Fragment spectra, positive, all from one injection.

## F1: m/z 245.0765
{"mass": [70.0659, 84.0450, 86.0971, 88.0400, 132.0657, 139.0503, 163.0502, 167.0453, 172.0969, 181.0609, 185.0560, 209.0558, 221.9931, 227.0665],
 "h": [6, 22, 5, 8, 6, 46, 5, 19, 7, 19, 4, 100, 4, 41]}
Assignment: Composition C9H13N2O6+; not identified further. RT = 133 s.
Peaks: 70.0659 C4H8N+; 84.0450 C4H6NO+; 88.0400 C3H6NO2+; 132.0657 C5H10NO3+; 139.0503 C6H7N2O2+; 163.0502 C8H7N2O2+ loss of CH6O4; 167.0453 C7H7N2O3+ loss of C2H6O3; 181.0609 C8H9N2O3+ loss of CH2O2 + H2O; 209.0558 C9H9N2O4+ loss of 2 H2O; 227.0665 C9H11N2O5+ loss of H2O

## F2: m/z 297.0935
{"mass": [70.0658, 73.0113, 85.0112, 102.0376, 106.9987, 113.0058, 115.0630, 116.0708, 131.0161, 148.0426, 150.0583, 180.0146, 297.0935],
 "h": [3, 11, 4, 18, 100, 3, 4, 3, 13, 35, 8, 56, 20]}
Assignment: [M+H]+, C10H20N2O4S2, CC(C)(SSC(C)(C)C(N)C(=O)O)C(N)C(=O)O, Penicillamine disulfide [level 2] Stereochemistry is not determined. Class: Organic acids and derivatives > Carboxylic acids and derivatives. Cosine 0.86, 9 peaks. RT = 78 s.
Peaks: 102.0376 C4H8NS+; 106.9987 C3H7S2+; 113.0058 C5H5OS+; 116.0708 C5H10NO2+ (piece *C(C)(C)C(N)C(=O)O); 131.0161 C5H7O2S+; 148.0426 C5H10NO2S+ (piece *SC(C)(C)C(N)C(=O)O); 150.0583 C5H12NO2S+ (piece *SC(C)(C)C(N)C(=O)O); 180.0146 C5H10NO2S2+ (piece *SSC(C)(C)C(N)C(=O)O); 297.0935 C10H21N2O4S2+ precursor

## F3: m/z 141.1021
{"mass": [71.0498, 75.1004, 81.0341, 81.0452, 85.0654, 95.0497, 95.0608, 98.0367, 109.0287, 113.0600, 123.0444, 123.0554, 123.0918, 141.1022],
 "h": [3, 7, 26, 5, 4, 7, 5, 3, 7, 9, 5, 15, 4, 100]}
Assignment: Composition C7H13N2O+; not identified further. RT = 67 s.
Peaks: 71.0498 C4H7O+ loss of C3H6N2; 81.0341 C5H5O+ loss of C2H8N2; 81.0452 C4H5N2+ loss of C3H8O; 85.0654 C5H9O+ loss of C2H4N2; 95.0497 C6H7O+ loss of CH6N2; 95.0608 C5H7N2+ loss of C2H6O; 123.0918 C7H11N2+ loss of H2O; 141.1022 C7H13N2O+ precursor

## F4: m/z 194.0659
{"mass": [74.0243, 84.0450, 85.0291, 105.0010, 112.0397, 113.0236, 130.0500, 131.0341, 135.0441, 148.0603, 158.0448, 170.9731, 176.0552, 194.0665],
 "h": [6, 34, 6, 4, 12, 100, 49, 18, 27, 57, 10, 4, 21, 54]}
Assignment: Ion C6H12NO6+, likely [M+H]+ of C6H11NO6; structure open. RT = 91 s.
Peaks: 74.0243 C2H4NO2+; 84.0450 C4H6NO+; 85.0291 C4H5O2+; 112.0397 C5H6NO2+ loss of CH6O4; 113.0236 C5H5O3+ loss of CH7NO3; 130.0500 C5H8NO3+ loss of CH2O2 + H2O; 131.0341 C5H7O4+ loss of CH5NO2; 148.0603 C5H10NO4+ loss of CH2O2; 158.0448 C6H8NO4+ loss of 2 H2O; 176.0552 C6H10NO5+ loss of H2O; 194.0665 C6H12NO6+ precursor
Possible structures for C6H11NO6 [M+H]+ (probability): 5-amino-2,3-dihydroxyhexanedioic acid, NC(CC(O)C(O)C(=O)O)C(=O)O: 0.09; 2-amino-3,4-dihydroxyhexanedioic acid, NC(C(=O)O)C(O)C(O)CC(=O)O: 0.09; NC(C(=O)O)C(O)CC(O)C(=O)O (in silico): 0.07; not listed: 0.75

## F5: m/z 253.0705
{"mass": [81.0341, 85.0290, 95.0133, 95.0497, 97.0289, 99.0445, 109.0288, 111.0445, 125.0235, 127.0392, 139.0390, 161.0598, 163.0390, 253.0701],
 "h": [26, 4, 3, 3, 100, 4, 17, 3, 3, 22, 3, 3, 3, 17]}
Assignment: Composition C12H13O6+; not identified further. RT = 104 s.
Peaks: 81.0341 C5H5O+; 97.0289 C5H5O2+; 109.0288 C6H5O2+; 127.0392 C6H7O3+; 253.0701 C12H13O6+ precursor

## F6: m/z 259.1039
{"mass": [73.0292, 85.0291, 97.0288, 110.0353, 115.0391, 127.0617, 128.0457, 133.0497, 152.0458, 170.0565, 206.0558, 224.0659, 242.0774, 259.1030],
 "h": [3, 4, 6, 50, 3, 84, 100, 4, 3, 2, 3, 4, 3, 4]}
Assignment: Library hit: Acadesine; C9H14N4O5; [M+H]+; OCC1OC(n2cnc(C(N)=O)c2N)C(O)C1O. RT = 116 s.
Peaks: 73.0292 C3H5O2+; 85.0291 C4H5O2+; 97.0288 C5H5O2+; 110.0353 C4H4N3O+; 115.0391 C5H7O3+; 127.0617 C4H7N4O+ (piece *n1cnc(C(N)=O)c1N); 128.0457 C4H6N3O2+; 133.0497 C5H9O4+ (piece *C1OC(CO)C(O)C1O); 152.0458 C6H6N3O2+; 170.0565 C6H8N3O3+ loss of C3H7NO2; 206.0558 C9H8N3O3+ loss of 2 H2O + NH3; 242.0774 C9H12N3O5+ loss of NH3; 259.1030 C9H15N4O5+ precursor

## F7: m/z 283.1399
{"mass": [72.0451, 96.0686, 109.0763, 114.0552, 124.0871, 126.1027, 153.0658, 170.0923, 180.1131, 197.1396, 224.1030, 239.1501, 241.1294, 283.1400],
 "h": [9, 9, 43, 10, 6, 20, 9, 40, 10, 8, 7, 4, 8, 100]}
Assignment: Ion C12H19N4O4+, likely [M+H]+ of C12H18N4O4; structure open. Likely class: Peptidomimetics. RT = 77 s.
Peaks: 72.0451 C3H6NO+; 109.0763 C6H9N2+; 114.0552 C5H8NO2+; 124.0871 C6H10N3+; 126.1027 C6H12N3+; 153.0658 C7H9N2O2+; 170.0923 C7H12N3O2+; 180.1131 C9H14N3O+; 197.1396 C9H17N4O+ loss of C3H2O3; 224.1030 C10H14N3O3+ loss of C2H5NO; 239.1501 C11H19N4O2+ loss of CO2; 241.1294 C10H17N4O3+ loss of C2H2O; 283.1400 C12H19N4O4+ precursor
Possible structures for C12H18N4O4 [M+H]+ (probability): CC(=O)NCCC(=O)NC(Cc1cncn1C)C(=O)O (in silico): 0.23; not listed: 0.77

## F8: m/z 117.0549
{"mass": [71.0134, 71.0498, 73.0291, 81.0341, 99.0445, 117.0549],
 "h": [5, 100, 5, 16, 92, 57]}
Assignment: Ion C5H9O3+, likely [M+H]+ of C5H8O3; structure open. RT = 101 s.
Peaks: 71.0134 C3H3O2+ loss of C2H6O; 71.0498 C4H7O+ loss of CH2O2; 73.0291 C3H5O2+ loss of C2H4O; 81.0341 C5H5O+ loss of 2 H2O; 99.0445 C5H7O2+ loss of H2O; 117.0549 C5H9O3+ precursor

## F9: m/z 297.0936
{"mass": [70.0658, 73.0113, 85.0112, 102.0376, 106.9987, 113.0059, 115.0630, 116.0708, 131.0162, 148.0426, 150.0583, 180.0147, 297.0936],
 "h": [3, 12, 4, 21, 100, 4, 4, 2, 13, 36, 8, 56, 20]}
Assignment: C10H20N2O4S2, seen as [M+H]+. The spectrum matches Penicillamine disulfide, CC(C)(SSC(C)(C)C(N)C(=O)O)C(N)C(=O)O (MSI level 2). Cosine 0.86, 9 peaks. RT = 103 s.
Peaks: 102.0376 C4H8NS+; 106.9987 C3H7S2+; 113.0059 C5H5OS+; 116.0708 C5H10NO2+ (piece *C(C)(C)C(N)C(=O)O); 131.0162 C5H7O2S+; 148.0426 C5H10NO2S+ (piece *SC(C)(C)C(N)C(=O)O); 150.0583 C5H12NO2S+ (piece *SC(C)(C)C(N)C(=O)O); 180.0147 C5H10NO2S2+ (piece *SSC(C)(C)C(N)C(=O)O); 297.0936 C10H21N2O4S2+ precursor

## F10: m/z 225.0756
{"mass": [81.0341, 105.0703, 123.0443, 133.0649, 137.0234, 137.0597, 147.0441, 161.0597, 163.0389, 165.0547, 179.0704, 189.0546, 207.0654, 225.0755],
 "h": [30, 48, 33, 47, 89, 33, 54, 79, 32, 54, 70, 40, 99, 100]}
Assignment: Composition C11H13O5+; not identified further. RT = 80 s.
Peaks: 81.0341 C5H5O+; 105.0703 C8H9+; 123.0443 C7H7O2+; 133.0649 C9H9O+ loss of C2H4O4; 137.0234 C7H5O3+ loss of C4H8O2; 137.0597 C8H9O2+ loss of C3H4O3; 147.0441 C9H7O2+ loss of C2H6O3; 161.0597 C10H9O2+ loss of CH2O2 + H2O; 163.0389 C9H7O3+ loss of C2H6O2; 165.0547 C9H9O3+ loss of C2H4O2; 179.0704 C10H11O3+ loss of CH2O2; 189.0546 C11H9O3+ loss of 2 H2O; 207.0654 C11H11O4+ loss of H2O; 225.0755 C11H13O5+ precursor

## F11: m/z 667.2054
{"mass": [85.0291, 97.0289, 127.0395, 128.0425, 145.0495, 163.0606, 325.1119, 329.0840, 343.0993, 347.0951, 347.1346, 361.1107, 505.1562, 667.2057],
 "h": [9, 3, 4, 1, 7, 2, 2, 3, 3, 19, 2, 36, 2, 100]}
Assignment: Ion C25H40NaO19+, likely [M+Na]+ of C25H40O19; structure open. This ion alone may not settle the call. RT = 133 s.
Peaks: 85.0291 C4H5O2+; 97.0289 C5H5O2+; 127.0395 C6H7O3+; 145.0495 C6H9O4+; 163.0606 C6H11O5+; 325.1119 C10H22NaO10+; 347.0951 C12H20NaO10+; 347.1346 C15H23O9+; 361.1107 C13H22NaO10+; 505.1562 C21H29O14+; 667.2057 C25H40NaO19+ precursor

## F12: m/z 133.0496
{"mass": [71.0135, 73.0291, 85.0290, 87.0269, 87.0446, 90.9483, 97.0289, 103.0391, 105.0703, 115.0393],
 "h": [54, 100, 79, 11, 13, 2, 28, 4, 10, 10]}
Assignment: Composition C5H9O4+; not identified further. RT = 100 s.
Peaks: 71.0135 C3H3O2+ loss of C2H6O2; 73.0291 C3H5O2+ loss of C2H4O2; 85.0290 C4H5O2+ loss of CH4O2; 87.0446 C4H7O2+ loss of CH2O2; 97.0289 C5H5O2+ loss of 2 H2O; 115.0393 C5H7O3+ loss of H2O

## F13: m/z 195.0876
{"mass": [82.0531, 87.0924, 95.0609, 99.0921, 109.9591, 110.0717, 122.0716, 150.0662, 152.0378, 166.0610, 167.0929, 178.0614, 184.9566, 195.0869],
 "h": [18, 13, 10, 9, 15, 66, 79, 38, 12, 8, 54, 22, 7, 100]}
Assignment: Composition C8H11N4O2+; not identified further. RT = 61 s.
Peaks: 95.0609 C5H7N2+; 99.0921 C5H11N2+ loss of C3N2O2; 110.0717 C5H8N3+ loss of C3H3NO2; 122.0716 C6H8N3+ loss of C2H3NO2; 150.0662 C7H8N3O+ loss of CH3NO; 166.0610 C7H8N3O2+ loss of CH3N; 167.0929 C7H11N4O+ loss of CO; 178.0614 C8H8N3O2+ loss of NH3; 195.0869 C8H11N4O2+ precursor

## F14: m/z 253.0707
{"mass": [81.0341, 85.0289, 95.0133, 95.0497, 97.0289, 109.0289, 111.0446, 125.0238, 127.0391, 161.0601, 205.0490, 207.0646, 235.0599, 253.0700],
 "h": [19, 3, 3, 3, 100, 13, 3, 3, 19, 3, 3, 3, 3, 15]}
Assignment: Composition C12H13O6+; not identified further. RT = 139 s.
Peaks: 81.0341 C5H5O+; 97.0289 C5H5O2+; 109.0289 C6H5O2+; 127.0391 C6H7O3+; 253.0700 C12H13O6+ precursor

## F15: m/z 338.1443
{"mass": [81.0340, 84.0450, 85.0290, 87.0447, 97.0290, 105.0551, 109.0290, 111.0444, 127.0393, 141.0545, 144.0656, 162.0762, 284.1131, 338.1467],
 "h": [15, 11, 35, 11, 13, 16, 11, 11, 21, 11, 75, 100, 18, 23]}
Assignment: Composition C13H24NO9+; not identified further. Likely class: Organooxygen compounds. RT = 114 s.
Peaks: 81.0340 C5H5O+; 84.0450 C4H6NO+; 85.0290 C4H5O2+; 87.0447 C4H7O2+; 97.0290 C5H5O2+; 105.0551 C4H9O3+; 109.0290 C6H5O2+; 111.0444 C6H7O2+; 127.0393 C6H7O3+; 141.0545 C7H9O3+; 144.0656 C6H10NO3+; 162.0762 C6H12NO4+; 284.1131 C13H18NO6+ loss of 3 H2O; 338.1467 C13H24NO9+ precursor

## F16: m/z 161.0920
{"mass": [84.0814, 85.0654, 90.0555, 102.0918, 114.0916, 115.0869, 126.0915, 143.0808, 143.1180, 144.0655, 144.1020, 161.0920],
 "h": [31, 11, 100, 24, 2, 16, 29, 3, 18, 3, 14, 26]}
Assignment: Ion C6H13N2O3+, likely [M+H]+ of C6H12N2O3; structure open. RT = 61 s.
Peaks: 84.0814 C5H10N+ loss of CH3NO3; 85.0654 C5H9O+ loss of CH4N2O2; 90.0555 C3H8NO2+ loss of C3H5NO; 102.0918 C5H12NO+ loss of CHNO2; 115.0869 C5H11N2O+ loss of CH2O2; 161.0920 C6H13N2O3+ precursor
Possible structures for C6H12N2O3 [M+H]+ (probability): beta-Ala-Ala, CC(NC(=O)CCN)C(=O)O: 0.17; alanyl-L-alanine, CC(N)C(=O)NC(C)C(=O)O: 0.08; not listed: 0.75

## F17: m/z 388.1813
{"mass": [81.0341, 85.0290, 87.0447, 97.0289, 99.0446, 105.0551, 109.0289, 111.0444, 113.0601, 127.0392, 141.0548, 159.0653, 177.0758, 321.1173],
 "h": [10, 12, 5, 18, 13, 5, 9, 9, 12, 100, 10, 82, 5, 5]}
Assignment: Ion C14H30NO11+, likely [M+NH4]+ of C14H26O11; structure open. Likely class: Organooxygen compounds. RT = 106 s.
Peaks: 81.0341 C5H5O+; 85.0290 C4H5O2+; 87.0447 C4H7O2+; 97.0289 C5H5O2+; 99.0446 C5H7O2+; 105.0551 C4H9O3+; 109.0289 C6H5O2+; 111.0444 C6H7O2+; 113.0601 C6H9O2+; 127.0392 C6H7O3+; 141.0548 C7H9O3+; 159.0653 C7H11O4+; 177.0758 C7H13O5+

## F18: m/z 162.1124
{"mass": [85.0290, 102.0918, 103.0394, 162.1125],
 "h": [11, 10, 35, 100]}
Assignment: Composition C7H16NO3+; not identified further. Likely class: Organonitrogen compounds. RT = 61 s.
Peaks: 85.0290 C4H5O2+ loss of C3H11NO; 102.0918 C5H12NO+ loss of C2H4O2; 103.0394 C4H7O3+ loss of C3H9N; 162.1125 C7H16NO3+ precursor

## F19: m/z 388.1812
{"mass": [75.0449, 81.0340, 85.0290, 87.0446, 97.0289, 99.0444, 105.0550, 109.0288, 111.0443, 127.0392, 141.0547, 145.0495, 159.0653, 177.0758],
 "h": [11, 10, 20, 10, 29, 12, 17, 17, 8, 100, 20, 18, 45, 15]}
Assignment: Ion C14H30NO11+, likely [M+NH4]+ of C14H26O11; structure open. Likely class: Organooxygen compounds. RT = 82 s.
Peaks: 75.0449 C3H7O2+; 81.0340 C5H5O+; 85.0290 C4H5O2+; 87.0446 C4H7O2+; 97.0289 C5H5O2+; 99.0444 C5H7O2+; 105.0550 C4H9O3+; 109.0288 C6H5O2+; 111.0443 C6H7O2+; 127.0392 C6H7O3+; 141.0547 C7H9O3+; 145.0495 C6H9O4+; 159.0653 C7H11O4+; 177.0758 C7H13O5+

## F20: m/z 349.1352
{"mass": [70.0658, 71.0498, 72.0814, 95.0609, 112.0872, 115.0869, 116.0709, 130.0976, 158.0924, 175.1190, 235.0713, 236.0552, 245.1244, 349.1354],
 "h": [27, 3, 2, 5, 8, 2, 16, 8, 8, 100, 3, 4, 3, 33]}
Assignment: Ion C12H21N4O8+, likely [M+H]+ of C12H20N4O8; structure open. RT = 104 s.
Peaks: 70.0658 C4H8N+; 95.0609 C5H7N2+; 112.0872 C5H10N3+; 116.0709 C5H10NO2+; 130.0976 C5H12N3O+; 158.0924 C6H12N3O2+; 175.1190 C6H15N4O2+; 236.0552 C11H10NO5+; 349.1354 C12H21N4O8+ precursor
Possible structures for C12H20N4O8 [M+H]+ (probability): N=C(N)NCCCC(NC(=O)C(O)(CC(=O)O)CC(=O)O)C(=O)O: 0.09; NC(N)=NCCCC(N)C(=O)OC(=O)CC(O)(CC(=O)O)C(=O)O: 0.04; N2-(2-Carboxymethyl-2-hydroxysuccinoyl)arginine, COC(=O)C(O)(CC(=O)O)C(=O)NC(CCCNC(=N)N)C(=O)O: 0.03; not listed: 0.84

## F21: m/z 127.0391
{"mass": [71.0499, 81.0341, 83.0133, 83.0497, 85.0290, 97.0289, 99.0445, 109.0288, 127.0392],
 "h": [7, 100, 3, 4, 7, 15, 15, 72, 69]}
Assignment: Level 3: related to the [M+H]+ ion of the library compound, Cc1cc(O)c(C)o1, with +O -H2 (+13.9793 Da). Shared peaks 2, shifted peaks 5. Ion C6H7O3+, neutral C6H6O3. Suggests CH2 oxidized to a carbonyl. Treat the relationship as a lead only. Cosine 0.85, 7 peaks. RT = 98 s.
Peaks: 71.0499 C4H7O+ loss of C2O2; 81.0341 C5H5O+ loss of CH2O2; 83.0133 C4H3O2+ loss of C2H4O; 85.0290 C4H5O2+ loss of C2H2O; 99.0445 C5H7O2+ loss of CO; 109.0288 C6H5O2+ loss of H2O; 127.0392 C6H7O3+ precursor

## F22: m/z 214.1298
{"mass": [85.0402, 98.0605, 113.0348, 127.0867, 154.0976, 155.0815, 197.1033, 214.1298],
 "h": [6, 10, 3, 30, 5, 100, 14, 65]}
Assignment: Ion C8H16N5O2+, likely [M+H]+ of C8H15N5O2; structure open. Likely class: Carboxylic acids and derivatives. RT = 65 s.
Peaks: 85.0402 C3H5N2O+; 98.0605 C5H8NO+; 127.0867 C6H11N2O+ loss of C2H5N3O; 154.0976 C7H12N3O+ loss of CH4N2O; 155.0815 C7H11N2O2+ loss of CH5N3; 197.1033 C8H13N4O2+ loss of NH3; 214.1298 C8H16N5O2+ precursor
Possible structures for C8H15N5O2 [M+H]+ (probability): 2-[3-[(2S)-3,6-dioxopiperazin-2-yl]propyl]guanidine, NC(N)=NCCCC1NC(=O)CNC1=O: 0.46; not listed: 0.54

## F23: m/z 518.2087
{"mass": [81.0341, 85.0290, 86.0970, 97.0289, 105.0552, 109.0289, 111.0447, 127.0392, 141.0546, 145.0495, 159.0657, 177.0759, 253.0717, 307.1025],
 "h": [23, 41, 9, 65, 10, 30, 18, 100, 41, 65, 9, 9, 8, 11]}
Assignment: Ion C19H36NO15+, likely [M+NH4]+ of C19H32O15; structure open. RT = 109 s.
Peaks: 81.0341 C5H5O+; 85.0290 C4H5O2+; 97.0289 C5H5O2+; 105.0552 C4H9O3+; 109.0289 C6H5O2+; 111.0447 C6H7O2+; 127.0392 C6H7O3+; 141.0546 C7H9O3+; 145.0495 C6H9O4+; 159.0657 C7H11O4+; 177.0759 C7H13O5+; 253.0717 C12H13O6+; 307.1025 C12H19O9+

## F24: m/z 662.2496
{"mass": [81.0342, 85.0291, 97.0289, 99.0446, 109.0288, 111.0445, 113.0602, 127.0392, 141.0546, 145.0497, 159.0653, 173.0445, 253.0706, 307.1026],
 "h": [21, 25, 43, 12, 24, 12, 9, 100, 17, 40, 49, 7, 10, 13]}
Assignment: Ion C25H44NO19+, likely [M+NH4]+ of C25H40O19; structure open. RT = 106 s.
Peaks: 81.0342 C5H5O+; 85.0291 C4H5O2+; 97.0289 C5H5O2+; 99.0446 C5H7O2+; 109.0288 C6H5O2+; 111.0445 C6H7O2+; 113.0602 C6H9O2+; 127.0392 C6H7O3+; 141.0546 C7H9O3+; 145.0497 C6H9O4+; 159.0653 C7H11O4+; 173.0445 C7H9O5+; 253.0706 C12H13O6+; 307.1026 C12H19O9+

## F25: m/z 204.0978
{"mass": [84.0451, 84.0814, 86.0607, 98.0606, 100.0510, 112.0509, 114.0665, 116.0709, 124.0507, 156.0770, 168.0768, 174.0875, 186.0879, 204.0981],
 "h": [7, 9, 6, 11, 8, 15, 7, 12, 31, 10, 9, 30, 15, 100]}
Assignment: Composition C7H14N3O4+; not identified further. RT = 60 s.
Peaks: 84.0451 C4H6NO+; 84.0814 C5H10N+; 86.0607 C4H8NO+; 98.0606 C5H8NO+; 100.0510 C3H6N3O+; 112.0509 C4H6N3O+ loss of C3H8O3; 114.0665 C4H8N3O+ loss of C3H6O3; 116.0709 C5H10NO2+ loss of C2H4N2O2; 124.0507 C5H6N3O+ loss of C2H8O3; 156.0770 C6H10N3O2+ loss of CH4O2; 168.0768 C7H10N3O2+ loss of 2 H2O; 174.0875 C6H12N3O3+ loss of CH2O; 186.0879 C7H12N3O3+ loss of H2O; 204.0981 C7H14N3O4+ precursor

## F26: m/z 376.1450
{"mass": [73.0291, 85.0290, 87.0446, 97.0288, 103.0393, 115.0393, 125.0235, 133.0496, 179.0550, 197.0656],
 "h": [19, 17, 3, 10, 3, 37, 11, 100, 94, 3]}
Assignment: Lactobionic acid, C12H22O12, [M+NH4]+, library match (level 2). SMILES O=C(O)C(O)C(O)C(OC1OC(CO)C(O)C(O)C1O)C(O)CO No standard was run, so an isomer is possible. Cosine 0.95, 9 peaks. RT = 98 s.
Peaks: 73.0291 C3H5O2+; 85.0290 C4H5O2+; 87.0446 C4H7O2+; 97.0288 C5H5O2+; 103.0393 C4H7O3+; 115.0393 C5H7O3+; 125.0235 C6H5O3+; 133.0496 C5H9O4+; 179.0550 C6H11O6+; 197.0656 C6H13O7+

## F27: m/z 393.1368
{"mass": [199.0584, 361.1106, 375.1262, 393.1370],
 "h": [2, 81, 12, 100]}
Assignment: Composition C14H26NaO11+; not identified further. Likely class: Organooxygen compounds. RT = 134 s.
Peaks: 361.1106 C13H22NaO10+ loss of CH4O; 375.1262 C14H24NaO10+ loss of H2O; 393.1370 C14H26NaO11+ precursor

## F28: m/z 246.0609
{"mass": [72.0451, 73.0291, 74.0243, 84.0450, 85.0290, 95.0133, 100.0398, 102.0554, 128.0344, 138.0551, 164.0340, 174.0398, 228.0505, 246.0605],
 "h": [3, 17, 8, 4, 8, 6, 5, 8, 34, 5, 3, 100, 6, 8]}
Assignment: Composition C9H12NO7+; not identified further. RT = 111 s.
Peaks: 73.0291 C3H5O2+; 74.0243 C2H4NO2+; 84.0450 C4H6NO+; 85.0290 C4H5O2+; 95.0133 C5H3O2+; 100.0398 C4H6NO2+; 102.0554 C4H8NO2+; 128.0344 C5H6NO3+; 138.0551 C7H8NO2+; 174.0398 C6H8NO5+ loss of C3H4O2; 228.0505 C9H10NO6+ loss of H2O; 246.0605 C9H12NO7+ precursor

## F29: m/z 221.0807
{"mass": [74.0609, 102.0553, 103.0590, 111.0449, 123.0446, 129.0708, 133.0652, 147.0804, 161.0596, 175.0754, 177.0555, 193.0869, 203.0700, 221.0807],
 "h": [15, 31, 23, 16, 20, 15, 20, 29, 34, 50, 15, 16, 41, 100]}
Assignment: Composition C12H13O4+; not identified further. RT = 88 s.
Peaks: 111.0449 C6H7O2+; 123.0446 C7H7O2+ loss of C5H6O2; 129.0708 C10H9+ loss of C2H4O4; 133.0652 C9H9O+ loss of C3H4O3; 147.0804 C10H11O+ loss of C2H2O3; 161.0596 C10H9O2+ loss of C2H4O2; 175.0754 C11H11O2+ loss of CH2O2; 177.0555 C10H9O3+ loss of C2H4O; 193.0869 C11H13O3+ loss of CO; 203.0700 C12H11O3+ loss of H2O; 221.0807 C12H13O4+ precursor

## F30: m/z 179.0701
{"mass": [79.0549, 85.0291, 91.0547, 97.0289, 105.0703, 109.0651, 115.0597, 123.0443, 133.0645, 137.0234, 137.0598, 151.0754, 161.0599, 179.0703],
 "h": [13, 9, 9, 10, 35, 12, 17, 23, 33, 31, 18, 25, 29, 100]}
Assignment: Composition C10H11O3+; not identified further. RT = 79 s.
Peaks: 79.0549 C6H7+; 85.0291 C4H5O2+ loss of C6H6O; 91.0547 C7H7+ loss of C3H4O3; 97.0289 C5H5O2+ loss of C5H6O; 105.0703 C8H9+ loss of C2H2O3; 109.0651 C7H9O+ loss of C3H2O2; 123.0443 C7H7O2+ loss of C3H4O; 133.0645 C9H9O+ loss of CH2O2; 137.0234 C7H5O3+ loss of C3H6; 137.0598 C8H9O2+ loss of C2H2O; 151.0754 C9H11O2+ loss of CO; 161.0599 C10H9O2+ loss of H2O; 179.0703 C10H11O3+ precursor

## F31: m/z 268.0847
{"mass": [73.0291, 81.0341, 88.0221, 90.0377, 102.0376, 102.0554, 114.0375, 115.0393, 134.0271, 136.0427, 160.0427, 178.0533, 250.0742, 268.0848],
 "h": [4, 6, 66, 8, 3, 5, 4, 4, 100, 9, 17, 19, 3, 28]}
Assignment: Ion C9H18NO6S+, likely [M+H]+ of C9H17NO6S; structure open. RT = 71 s.
Peaks: 81.0341 C5H5O+; 88.0221 C3H6NS+; 90.0377 C3H8NS+; 102.0554 C4H8NO2+; 114.0375 C5H8NS+; 115.0393 C5H7O3+; 134.0271 C4H8NO2S+; 136.0427 C4H10NO2S+; 160.0427 C6H10NO2S+; 178.0533 C6H12NO3S+ loss of C3H6O3; 268.0848 C9H18NO6S+ precursor
Possible structures for C9H17NO6S [M+H]+ (probability): S-Ribosyl-homocysteine, NC(CCSCC1OC(O)C(O)C1O)C(=O)O: 0.45; NC(CCSCC(O)C(O)C(=O)CO)C(=O)O: 0.05; not listed: 0.50

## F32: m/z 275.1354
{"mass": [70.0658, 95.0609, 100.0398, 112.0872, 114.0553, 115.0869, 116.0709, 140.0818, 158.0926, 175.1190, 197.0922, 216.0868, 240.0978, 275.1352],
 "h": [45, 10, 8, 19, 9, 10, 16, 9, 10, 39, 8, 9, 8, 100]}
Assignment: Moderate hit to 5-carbamimidamido-2-(3-carboxypropanoylamino)pentanoic acid, N=C(N)NCCCC(NC(=O)CCC(=O)O)C(=O)O; C10H18N4O5 as [M+H]+. The formula is firmer than the structure. RT = 101 s.
Peaks: 70.0658 C4H8N+; 95.0609 C5H7N2+; 112.0872 C5H10N3+; 116.0709 C5H10NO2+; 140.0818 C6H10N3O+; 158.0926 C6H12N3O2+; 175.1190 C6H15N4O2+; 197.0922 C9H13N2O3+ loss of CH6N2O2; 216.0868 C9H14NO5+ loss of CH5N3; 240.0978 C10H14N3O4+ loss of H2O + NH3; 275.1352 C10H19N4O5+ precursor

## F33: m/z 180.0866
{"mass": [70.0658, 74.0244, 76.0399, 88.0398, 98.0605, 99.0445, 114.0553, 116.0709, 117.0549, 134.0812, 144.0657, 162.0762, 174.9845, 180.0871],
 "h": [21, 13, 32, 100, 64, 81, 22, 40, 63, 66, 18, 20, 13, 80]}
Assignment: Ion C6H14NO5+, likely [M+H]+ of C6H13NO5; structure open. RT = 65 s.
Peaks: 70.0658 C4H8N+; 74.0244 C2H4NO2+; 76.0399 C2H6NO2+; 88.0398 C3H6NO2+ loss of C3H8O3; 98.0605 C5H8NO+ loss of CH6O4; 99.0445 C5H7O2+ loss of CH7NO3; 114.0553 C5H8NO2+ loss of CH6O3; 116.0709 C5H10NO2+ loss of CH2O2 + H2O; 117.0549 C5H9O3+ loss of CH5NO2; 134.0812 C5H12NO3+ loss of CH2O2; 144.0657 C6H10NO3+ loss of 2 H2O; 162.0762 C6H12NO4+ loss of H2O; 180.0871 C6H14NO5+ precursor

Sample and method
Organism listed for the study: Streptomyces
Instrument: Q Exactive
Dataset: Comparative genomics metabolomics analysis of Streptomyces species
